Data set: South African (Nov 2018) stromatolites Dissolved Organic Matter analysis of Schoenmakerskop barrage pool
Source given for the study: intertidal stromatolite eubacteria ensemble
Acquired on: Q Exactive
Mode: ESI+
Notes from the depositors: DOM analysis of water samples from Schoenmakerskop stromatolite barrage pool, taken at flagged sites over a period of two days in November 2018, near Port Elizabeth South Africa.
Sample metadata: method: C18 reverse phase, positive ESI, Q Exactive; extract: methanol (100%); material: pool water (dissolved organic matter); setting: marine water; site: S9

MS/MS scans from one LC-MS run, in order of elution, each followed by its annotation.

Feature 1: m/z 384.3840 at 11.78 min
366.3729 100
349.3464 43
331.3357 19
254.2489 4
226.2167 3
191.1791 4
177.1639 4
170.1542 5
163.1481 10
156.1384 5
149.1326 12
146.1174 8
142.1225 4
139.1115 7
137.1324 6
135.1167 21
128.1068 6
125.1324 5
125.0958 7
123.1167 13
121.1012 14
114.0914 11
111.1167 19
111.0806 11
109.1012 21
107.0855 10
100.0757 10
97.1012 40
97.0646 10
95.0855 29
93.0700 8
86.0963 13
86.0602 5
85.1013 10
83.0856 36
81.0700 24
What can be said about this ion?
C24H50NO2+; most likely C24H49NO2 as [M+H]+. No structure assigned. Estimated probability 0.95.
Annotated peaks: 81.0700: C6H9+; 83.0856: C6H11+; 85.1013: C6H13+; 86.0602: C4H8NO+; 86.0963: C5H12N+; 93.0700: C7H9+; 95.0855: C7H11+; 97.0646: C6H9O+; 97.1012: C7H13+; 100.0757: C5H10NO+; 107.0855: C8H11+; 109.1012: C8H13+; 111.0806: C7H11O+; 111.1167: C8H15+; 114.0914: C6H12NO+; 121.1012: C9H13+; 123.1167: C9H15+; 125.0958: C8H13O+; 125.1324: C9H17+; 128.1068: C7H14NO+; 135.1167: C10H15+; 137.1324: C10H17+; 139.1115: C9H15O+; 146.1174: C7H16NO2+; 149.1326: C11H17+; 156.1384: C9H18NO+; 163.1481: C12H19+; 170.1542: C10H20NO+; 177.1639: C13H21+; 331.3357: C24H43+ (loss of 2 H2O + NH3); 349.3464: C24H45O+ (loss of H2O + NH3); 366.3729: C24H48NO+ (loss of H2O)

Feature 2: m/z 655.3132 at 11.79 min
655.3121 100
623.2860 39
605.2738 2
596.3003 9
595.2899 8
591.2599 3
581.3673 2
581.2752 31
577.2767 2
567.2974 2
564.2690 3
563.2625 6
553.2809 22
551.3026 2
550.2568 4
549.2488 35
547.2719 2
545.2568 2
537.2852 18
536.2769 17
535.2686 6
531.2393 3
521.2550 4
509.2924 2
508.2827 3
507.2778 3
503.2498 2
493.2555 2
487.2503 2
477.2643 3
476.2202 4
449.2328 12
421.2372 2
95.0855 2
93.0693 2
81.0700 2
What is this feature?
C37H43N4O7+; most likely C37H42N4O7 as [M+H]+. No structure assigned. Estimated probability 0.97.
Possible structures for C37H42N4O7 [M+H]+ (probability): C=Cc1c2[nH]c(c1C)C=C1NC(=C(C(=O)C(=O)OC)c3[nH]c(c(C)c3C(=O)OC)C=c3[nH]c(c(C)c3CC)=C2)C(CCC(=O)OC)C1C (0.07); C=Cc1c(C)c2cc3[nH]c(cc4nc(c(CC(=O)OC)c5nc(cc1[nH]2)C(C)=C5C(=O)OC)C(CCC(=O)OC)C4C)c(C)c3CCO (0.06); something else (0.87)
Annotated peaks: 81.0700: C6H9+; 93.0693: C7H9+; 95.0855: C7H11+; 503.2498: C25H35N4O7+; 531.2393: C32H35O7+; 549.2488: C33H33N4O4+; 551.3026: C34H39N4O3+; 553.2809: C33H37N4O4+; 563.2625: C31H37N3O7+•; 564.2690: C31H38N3O7+ (loss of C6H5N); 567.2974: C34H39N4O4+ (loss of C3H4O3); 581.2752: C34H37N4O5+ (loss of C3H6O2); 591.2599: C35H35N4O5+ (loss of C2H8O2); 595.2899: C35H39N4O5+ (loss of C2H4O2); 605.2738: C36H37N4O5+ (loss of CH6O2); 623.2860: C36H39N4O6+ (loss of CH4O); 655.3121: precursor

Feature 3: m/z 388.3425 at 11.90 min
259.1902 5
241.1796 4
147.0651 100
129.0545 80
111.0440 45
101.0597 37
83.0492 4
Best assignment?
Ion formula C22H46NO4+; adduct and structure open. Estimated probability 1.00.
Annotated peaks: 83.0492: C5H7O+; 101.0597: C5H9O2+; 111.0440: C6H7O2+; 129.0545: C6H9O3+; 147.0651: C6H11O4+; 259.1902: C14H27O4+

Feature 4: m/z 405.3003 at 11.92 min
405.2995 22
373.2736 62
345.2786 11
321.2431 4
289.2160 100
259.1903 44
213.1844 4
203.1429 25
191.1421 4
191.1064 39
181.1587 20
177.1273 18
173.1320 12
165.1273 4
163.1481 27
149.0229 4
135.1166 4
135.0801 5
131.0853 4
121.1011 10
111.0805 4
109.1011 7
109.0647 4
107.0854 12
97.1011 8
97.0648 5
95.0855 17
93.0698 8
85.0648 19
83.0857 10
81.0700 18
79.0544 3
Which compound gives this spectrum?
Ion formula C25H41O4+; adduct and structure open. Estimated probability 0.97.
Annotated peaks: 81.0700: C6H9+; 83.0857: C6H11+; 85.0648: C5H9O+; 93.0698: C7H9+; 95.0855: C7H11+; 97.0648: C6H9O+; 97.1011: C7H13+; 107.0854: C8H11+; 109.1011: C8H13+; 121.1011: C9H13+; 135.0801: C9H11O+; 163.1481: C12H19+; 173.1320: C13H17+; 177.1273: C12H17O+; 181.1587: C12H21O+; 191.1064: C12H15O2+; 191.1421: C13H19O+; 203.1429: C14H19O+; 259.1903: C14H27O4+; 289.2160: C19H29O2+; 345.2786: C23H37O2+ (loss of C2H4O2); 373.2736: C24H37O3+ (loss of CH4O); 405.2995: precursor

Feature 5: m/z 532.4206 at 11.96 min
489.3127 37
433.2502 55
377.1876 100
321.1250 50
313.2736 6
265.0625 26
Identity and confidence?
No confident match or formula.

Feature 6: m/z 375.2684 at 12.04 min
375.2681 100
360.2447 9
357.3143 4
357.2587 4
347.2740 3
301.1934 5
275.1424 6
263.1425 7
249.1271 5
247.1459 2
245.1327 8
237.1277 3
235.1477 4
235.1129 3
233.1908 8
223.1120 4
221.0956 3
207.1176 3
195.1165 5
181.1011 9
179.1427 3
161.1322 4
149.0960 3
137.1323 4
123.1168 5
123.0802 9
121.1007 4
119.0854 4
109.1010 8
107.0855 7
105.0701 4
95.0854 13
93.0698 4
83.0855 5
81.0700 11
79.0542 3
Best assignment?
Best ion formula, uncertain: C27H35O+. Estimated probability 0.80.
Annotated peaks: 79.0542: C6H7+; 81.0700: C6H9+; 83.0855: C6H11+; 93.0698: C7H9+; 95.0854: C7H11+; 105.0701: C8H9+; 107.0855: C8H11+; 109.1010: C8H13+; 119.0854: C9H11+; 121.1007: C9H13+; 123.0802: C8H11O+; 123.1168: C9H15+; 137.1323: C10H17+; 149.0960: C10H13O+; 161.1322: C12H17+; 179.1427: C12H19O+; 181.1011: C14H13+; 195.1165: C15H15+; 207.1176: C16H15+; 221.0956: C16H13O+; 223.1120: C16H15O+; 233.1908: C16H25O+; 235.1477: C18H19+; 237.1277: C17H17O+; 245.1327: C19H17+; 249.1271: C18H17O+; 263.1425: C19H19O+; 275.1424: C20H19O+; 347.2740: C26H35+ (loss of CO); 357.2587: C27H33+ (loss of H2O); 360.2447: C26H32O+•; 375.2681: precursor

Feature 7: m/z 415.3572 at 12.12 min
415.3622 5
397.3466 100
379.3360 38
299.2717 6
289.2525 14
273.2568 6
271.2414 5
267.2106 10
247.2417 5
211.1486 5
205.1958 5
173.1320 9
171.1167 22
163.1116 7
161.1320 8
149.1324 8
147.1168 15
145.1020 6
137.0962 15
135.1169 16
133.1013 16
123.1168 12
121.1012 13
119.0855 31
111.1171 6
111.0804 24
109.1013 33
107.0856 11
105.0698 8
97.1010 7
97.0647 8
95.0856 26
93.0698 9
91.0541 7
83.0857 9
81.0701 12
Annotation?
C28H47O2+; most likely C28H46O2 as [M+H]+. No structure assigned. Likely class: Steroids and steroid derivatives. Estimated probability 0.86.
Annotated peaks: 81.0701: C6H9+; 83.0857: C6H11+; 91.0541: C7H7+; 93.0698: C7H9+; 95.0856: C7H11+; 97.0647: C6H9O+; 97.1010: C7H13+; 105.0698: C8H9+; 107.0856: C8H11+; 109.1013: C8H13+; 111.0804: C7H11O+; 111.1171: C8H15+; 119.0855: C9H11+; 121.1012: C9H13+; 123.1168: C9H15+; 133.1013: C10H13+; 135.1169: C10H15+; 137.0962: C9H13O+; 145.1020: C11H13+; 147.1168: C11H15+; 149.1324: C11H17+; 161.1320: C12H17+; 163.1116: C11H15O+; 171.1167: C13H15+; 173.1320: C13H17+; 205.1958: C15H25+; 211.1486: C16H19+; 247.2417: C18H31+; 271.2414: C20H31+; 273.2568: C20H33+; 289.2525: C20H33O+; 379.3360: C28H43+ (loss of 2 H2O); 397.3466: C28H45O+ (loss of H2O)

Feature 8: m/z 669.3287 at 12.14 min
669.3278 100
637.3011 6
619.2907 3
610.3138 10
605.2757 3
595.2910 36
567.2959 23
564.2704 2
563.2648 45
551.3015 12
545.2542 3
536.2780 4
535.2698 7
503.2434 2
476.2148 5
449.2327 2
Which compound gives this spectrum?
C38H45N4O7+; most likely C38H44N4O7 as [M+H]+. No structure assigned. Likely class: Tetrapyrroles and derivatives. Estimated probability 0.97.
Possible structures for C38H44N4O7 [M+H]+ (probability): CCc1c(C)c2[nH]c1=Cc1[nH]c3c(c1C)C(=O)C(C)(C(=O)OC)C3=C1NC(=Cc3[nH]c(c(CC(=O)OC)c3C)C=2)C(C)C1CCC(=O)OC (0.23); something else (0.77)
Annotated peaks: 476.2148: C36H28O+•; 545.2542: C33H37O7+; 563.2648: C34H35N4O4+; 567.2959: C34H39N4O4+; 595.2910: C35H39N4O5+ (loss of C3H6O2); 605.2757: C36H37N4O5+ (loss of C2H8O2); 610.3138: C36H42N4O5+•; 619.2907: C37H39N4O5+ (loss of CH6O2); 637.3011: C37H41N4O6+ (loss of CH4O); 669.3278: precursor

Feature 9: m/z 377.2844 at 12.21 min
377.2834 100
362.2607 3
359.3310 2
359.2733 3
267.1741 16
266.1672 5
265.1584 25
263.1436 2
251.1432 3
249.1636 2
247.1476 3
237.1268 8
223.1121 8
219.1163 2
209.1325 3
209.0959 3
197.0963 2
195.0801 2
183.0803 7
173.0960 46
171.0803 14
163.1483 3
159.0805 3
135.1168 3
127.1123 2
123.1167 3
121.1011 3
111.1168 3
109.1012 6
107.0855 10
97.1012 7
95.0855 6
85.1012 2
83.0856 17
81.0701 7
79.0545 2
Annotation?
Ion formula C27H37O+; adduct and structure open. Estimated probability 1.00.
Annotated peaks: 79.0545: C6H7+; 81.0701: C6H9+; 83.0856: C6H11+; 85.1012: C6H13+; 95.0855: C7H11+; 97.1012: C7H13+; 107.0855: C8H11+; 109.1012: C8H13+; 111.1168: C8H15+; 121.1011: C9H13+; 123.1167: C9H15+; 127.1123: C8H15O+; 135.1168: C10H15+; 159.0805: C11H11O+; 163.1483: C12H19+; 171.0803: C12H11O+; 173.0960: C12H13O+; 183.0803: C13H11O+; 195.0801: C14H11O+; 197.0963: C14H13O+; 209.0959: C15H13O+; 209.1325: C16H17+; 219.1163: C17H15+; 223.1121: C16H15O+; 237.1268: C17H17O+; 247.1476: C19H19+; 251.1432: C18H19O+; 263.1436: C19H19O+; 265.1584: C19H21O+; 266.1672: C19H22O+•; 267.1741: C19H23O+; 359.2733: C27H35+ (loss of H2O); 377.2834: precursor

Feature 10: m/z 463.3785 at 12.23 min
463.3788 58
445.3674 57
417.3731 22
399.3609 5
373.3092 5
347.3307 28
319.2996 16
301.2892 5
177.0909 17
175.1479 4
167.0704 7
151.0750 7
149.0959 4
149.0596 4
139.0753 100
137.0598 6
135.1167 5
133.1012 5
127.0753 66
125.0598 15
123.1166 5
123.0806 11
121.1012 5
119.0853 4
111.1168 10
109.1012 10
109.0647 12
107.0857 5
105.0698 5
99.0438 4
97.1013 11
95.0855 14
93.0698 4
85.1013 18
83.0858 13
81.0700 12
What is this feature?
Ion formula C29H51O4+; adduct and structure open. Estimated probability 0.99.
Annotated peaks: 81.0700: C6H9+; 83.0858: C6H11+; 85.1013: C6H13+; 93.0698: C7H9+; 95.0855: C7H11+; 97.1013: C7H13+; 105.0698: C8H9+; 107.0857: C8H11+; 109.0647: C7H9O+; 109.1012: C8H13+; 111.1168: C8H15+; 119.0853: C9H11+; 121.1012: C9H13+; 123.0806: C8H11O+; 123.1166: C9H15+; 125.0598: C7H9O2+; 127.0753: C7H11O2+; 133.1012: C10H13+; 135.1167: C10H15+; 137.0598: C8H9O2+; 139.0753: C8H11O2+; 149.0959: C10H13O+; 151.0750: C9H11O2+; 167.0704: C9H11O3+; 175.1479: C13H19+; 177.0909: C11H13O2+; 301.2892: C22H37+; 319.2996: C22H39O+; 347.3307: C24H43O+; 373.3092: C25H41O2+ (loss of C4H10O2); 399.3609: C28H47O+ (loss of CH2O2 + H2O); 417.3731: C28H49O2+ (loss of CH2O2); 445.3674: C29H49O3+ (loss of H2O); 463.3788: precursor

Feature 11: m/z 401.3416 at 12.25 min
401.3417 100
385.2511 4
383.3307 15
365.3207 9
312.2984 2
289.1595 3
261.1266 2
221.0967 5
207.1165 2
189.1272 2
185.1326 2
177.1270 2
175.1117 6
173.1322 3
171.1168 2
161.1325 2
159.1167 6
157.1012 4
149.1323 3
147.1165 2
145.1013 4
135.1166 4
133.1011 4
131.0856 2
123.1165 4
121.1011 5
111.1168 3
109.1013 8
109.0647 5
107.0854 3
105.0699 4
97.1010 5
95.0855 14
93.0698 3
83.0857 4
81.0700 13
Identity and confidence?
Ion formula C27H45O2+; adduct and structure open. Estimated probability 1.00.
Annotated peaks: 81.0700: C6H9+; 83.0857: C6H11+; 93.0698: C7H9+; 95.0855: C7H11+; 97.1010: C7H13+; 105.0699: C8H9+; 107.0854: C8H11+; 109.0647: C7H9O+; 109.1013: C8H13+; 111.1168: C8H15+; 121.1011: C9H13+; 123.1165: C9H15+; 131.0856: C10H11+; 133.1011: C10H13+; 135.1166: C10H15+; 145.1013: C11H13+; 147.1165: C11H15+; 149.1323: C11H17+; 157.1012: C12H13+; 159.1167: C12H15+; 161.1325: C12H17+; 171.1168: C13H15+; 173.1322: C13H17+; 175.1117: C12H15O+; 177.1270: C12H17O+; 185.1326: C14H17+; 189.1272: C13H17O+; 365.3207: C27H41+ (loss of 2 H2O); 383.3307: C27H43O+ (loss of H2O); 401.3417: precursor

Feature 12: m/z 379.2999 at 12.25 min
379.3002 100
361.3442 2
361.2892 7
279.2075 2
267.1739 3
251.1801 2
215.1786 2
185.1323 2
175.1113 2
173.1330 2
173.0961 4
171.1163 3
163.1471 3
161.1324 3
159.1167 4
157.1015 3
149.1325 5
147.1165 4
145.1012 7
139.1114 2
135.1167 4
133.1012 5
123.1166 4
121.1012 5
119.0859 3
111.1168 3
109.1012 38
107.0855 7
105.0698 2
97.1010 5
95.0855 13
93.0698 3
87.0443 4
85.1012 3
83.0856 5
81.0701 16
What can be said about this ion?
Ion formula C27H39O+; adduct and structure open. Likely class: Steroids and steroid derivatives. Estimated probability 0.95.
Annotated peaks: 81.0701: C6H9+; 83.0856: C6H11+; 85.1012: C6H13+; 93.0698: C7H9+; 95.0855: C7H11+; 97.1010: C7H13+; 105.0698: C8H9+; 107.0855: C8H11+; 109.1012: C8H13+; 111.1168: C8H15+; 119.0859: C9H11+; 121.1012: C9H13+; 123.1166: C9H15+; 133.1012: C10H13+; 135.1167: C10H15+; 139.1114: C9H15O+; 145.1012: C11H13+; 147.1165: C11H15+; 149.1325: C11H17+; 157.1015: C12H13+; 159.1167: C12H15+; 161.1324: C12H17+; 163.1471: C12H19+; 171.1163: C13H15+; 173.0961: C12H13O+; 173.1330: C13H17+; 175.1113: C12H15O+; 185.1323: C14H17+; 215.1786: C16H23+; 251.1801: C19H23+; 267.1739: C19H23O+; 361.2892: C27H37+ (loss of H2O); 379.3002: precursor

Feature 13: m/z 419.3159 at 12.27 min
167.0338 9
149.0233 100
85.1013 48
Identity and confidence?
Ion formula C26H43O4+; adduct and structure open. Likely class: Benzene and substituted derivatives. Estimated probability 1.00.
Annotated peaks: 85.1013: C6H13+; 149.0233: C8H5O3+; 167.0338: C8H7O4+

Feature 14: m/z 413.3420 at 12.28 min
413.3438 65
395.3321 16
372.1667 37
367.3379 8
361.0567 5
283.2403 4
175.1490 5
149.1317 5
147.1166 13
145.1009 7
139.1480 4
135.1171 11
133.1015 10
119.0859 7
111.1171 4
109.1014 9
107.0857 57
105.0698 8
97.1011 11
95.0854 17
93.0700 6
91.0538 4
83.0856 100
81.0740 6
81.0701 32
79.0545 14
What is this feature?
Ion formula C28H45O2+; adduct and structure open. Estimated probability 1.00.
Annotated peaks: 79.0545: C6H7+; 81.0701: C6H9+; 83.0856: C6H11+; 91.0538: C7H7+; 93.0700: C7H9+; 95.0854: C7H11+; 97.1011: C7H13+; 105.0698: C8H9+; 107.0857: C8H11+; 109.1014: C8H13+; 111.1171: C8H15+; 119.0859: C9H11+; 133.1015: C10H13+; 135.1171: C10H15+; 139.1480: C10H19+; 145.1009: C11H13+; 147.1166: C11H15+; 149.1317: C11H17+; 175.1490: C13H19+; 395.3321: C28H43O+ (loss of H2O); 413.3438: precursor

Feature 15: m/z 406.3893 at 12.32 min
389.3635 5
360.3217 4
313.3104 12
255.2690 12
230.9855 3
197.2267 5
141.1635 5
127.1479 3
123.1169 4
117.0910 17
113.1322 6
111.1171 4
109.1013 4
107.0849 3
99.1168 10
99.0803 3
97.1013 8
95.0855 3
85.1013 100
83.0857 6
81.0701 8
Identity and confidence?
C23H52NO4+; most likely C23H48O4 as [M+NH4]+. No structure assigned. Estimated probability 0.94.
Possible structures for C23H48O4 [M+NH4]+ (probability): CCCCCCCCCCCCCCOCC(C)OCC(C)OCC(C)O (0.23); 2-[2-(2-tetradecoxypropoxy)propoxy]propan-1-ol, CCCCCCCCCCCCCCOC(C)COC(C)COC(C)CO (0.03); something else (0.74)
Annotated peaks: 81.0701: C6H9+; 83.0857: C6H11+; 85.1013: C6H13+; 97.1013: C7H13+; 99.1168: C7H15+; 111.1171: C8H15+; 113.1322: C8H17+; 117.0910: C6H13O2+; 141.1635: C10H21+; 197.2267: C14H29+; 313.3104: C20H41O2+ (loss of C3H11NO2); 389.3635: C23H49O4+ (loss of NH3)

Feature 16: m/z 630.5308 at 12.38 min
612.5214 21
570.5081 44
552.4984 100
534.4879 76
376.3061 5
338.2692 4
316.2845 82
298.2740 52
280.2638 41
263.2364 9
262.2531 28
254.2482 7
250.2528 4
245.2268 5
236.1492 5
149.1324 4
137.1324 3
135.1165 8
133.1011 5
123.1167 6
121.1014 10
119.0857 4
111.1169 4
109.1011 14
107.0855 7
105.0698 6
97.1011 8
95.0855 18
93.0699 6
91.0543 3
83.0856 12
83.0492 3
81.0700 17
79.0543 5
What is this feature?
C36H72NO7+; most likely C36H71NO7 as [M+H]+. No structure assigned. Estimated probability 0.97.
Annotated peaks: 79.0543: C6H7+; 81.0700: C6H9+; 83.0856: C6H11+; 93.0699: C7H9+; 95.0855: C7H11+; 97.1011: C7H13+; 105.0698: C8H9+; 107.0855: C8H11+; 109.1011: C8H13+; 111.1169: C8H15+; 119.0857: C9H11+; 121.1014: C9H13+; 123.1167: C9H15+; 133.1011: C10H13+; 135.1165: C10H15+; 149.1324: C11H17+; 236.1492: C10H22NO5+; 245.2268: C18H29+; 250.2528: C17H32N+; 254.2482: C16H32NO+; 262.2531: C18H32N+; 263.2364: C18H31O+; 280.2638: C18H34NO+; 298.2740: C18H36NO2+; 316.2845: C18H38NO3+; 376.3061: C20H42NO5+; 534.4879: C34H64NO3+ (loss of C2H8O4); 552.4984: C34H66NO4+ (loss of C2H6O3); 570.5081: C34H68NO5+ (loss of C2H4O2); 612.5214: C36H70NO6+ (loss of H2O)

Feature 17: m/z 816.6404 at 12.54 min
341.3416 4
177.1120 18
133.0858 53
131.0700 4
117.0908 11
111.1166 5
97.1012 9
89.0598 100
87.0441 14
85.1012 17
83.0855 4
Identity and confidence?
C42H90NO13+; most likely C42H86O13 as [M+NH4]+. No structure assigned. Estimated probability 0.97.
Possible structures for C42H86O13 [M+NH4]+ (probability): CCCCCCCCCCCCCCCCCCOCCOCCOCCOCCOCCOCCOCCOCCOCCOCCOCCOCCO (0.30); something else (0.70)
Annotated peaks: 83.0855: C6H11+; 85.1012: C6H13+; 87.0441: C4H7O2+; 89.0598: C4H9O2+; 97.1012: C7H13+; 111.1166: C8H15+; 117.0908: C6H13O2+; 133.0858: C6H13O3+; 177.1120: C8H17O4+; 341.3416: C22H45O2+

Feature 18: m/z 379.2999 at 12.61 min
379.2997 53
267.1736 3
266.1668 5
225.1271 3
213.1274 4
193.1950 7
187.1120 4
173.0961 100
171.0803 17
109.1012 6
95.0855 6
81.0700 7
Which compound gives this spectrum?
Ion formula C27H39O+; adduct and structure open. Likely class: Steroids and steroid derivatives. Estimated probability 0.91.
Annotated peaks: 81.0700: C6H9+; 95.0855: C7H11+; 109.1012: C8H13+; 171.0803: C12H11O+; 173.0961: C12H13O+; 193.1950: C14H25+; 213.1274: C15H17O+; 379.2997: precursor
